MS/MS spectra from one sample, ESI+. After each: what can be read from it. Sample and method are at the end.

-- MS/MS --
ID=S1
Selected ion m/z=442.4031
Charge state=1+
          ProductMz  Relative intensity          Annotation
            425.379               1.000          C30H49O+
            426.381               0.286
            407.367               0.277           C30H47+
            189.163               0.157           C14H21+
            217.194               0.143           C16H25+
            205.194               0.119           C15H25+
            408.370               0.103
            149.132               0.101           C11H17+
            201.163               0.075           C15H21+
            109.102               0.075            C8H13+
            207.173               0.074          C14H23O+
            191.178               0.072           C14H23+
            203.178               0.070           C15H23+
            163.147               0.059           C12H19+
            187.147               0.055           C14H19+
            219.209               0.055           C16H27+
            337.288               0.051
            427.384               0.046
            123.117               0.044            C9H15+
             95.087               0.041            C7H11+
            135.116               0.040           C10H15+
            177.163               0.040           C13H21+
            147.117               0.038
            175.147               0.036
            215.178               0.032
            233.188               0.031
ID: Best ion formula, uncertain: C30H52NO+. Another ion of the same compound would help confirm this. Estimated probability 0.88. RT = 16.6 min

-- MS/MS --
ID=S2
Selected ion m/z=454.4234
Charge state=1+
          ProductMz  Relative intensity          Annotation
            179.106               1.000         C11H15O2+
            167.106               0.617         C10H15O2+
            121.101               0.406            C9H13+
            419.388               0.200         C28H51O2+
            149.096               0.146          C10H13O+
            439.355               0.119
            219.136               0.114
            180.109               0.081
            420.390               0.073
            168.109               0.069
            137.131               0.056           C10H17+
             93.070               0.052             C7H9+
             81.072               0.051             C6H9+
            122.104               0.042
            125.059               0.039
            437.399               0.038
            205.194               0.037
            193.122               0.033
            169.120               0.033
            191.178               0.033
             95.087               0.031
            440.361               0.031
            111.043               0.030
ID: Likely formula C28H52O3 ([M+NH4]+, ion C28H56NO3+). Estimated probability 0.98. RT = 16.5 min

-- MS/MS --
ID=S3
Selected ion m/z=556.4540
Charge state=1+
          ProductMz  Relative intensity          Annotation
            185.043               1.000           C8H9O5+
            167.033               0.996           C8H7O4+
            297.168               0.570         C16H25O5+
            315.180               0.476         C16H27O6+
            203.054               0.180          C8H11O6+
            539.427               0.163         C32H59O6+
            409.292               0.103
            113.133               0.099            C8H17+
            298.171               0.095
            427.302               0.092         C24H43O6+
            316.180               0.092
            125.024               0.085           C6H5O3+
            186.048               0.076
            168.036               0.064
            540.434               0.056
            132.100               0.048
ID: Likely formula C32H58O6 ([M+NH4]+, ion C32H62NO6+). Likely class: Fatty Acyls. Estimated probability 0.99. RT = 16.7 min

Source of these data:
Source: Euphorbia milii
Acquired on: Maxis II q-TOF
Preparation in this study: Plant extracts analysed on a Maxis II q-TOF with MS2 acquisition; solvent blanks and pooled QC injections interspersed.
Material: stem
Study: Various plant parts
Tags: Euphorbia, LC-MS
Accession: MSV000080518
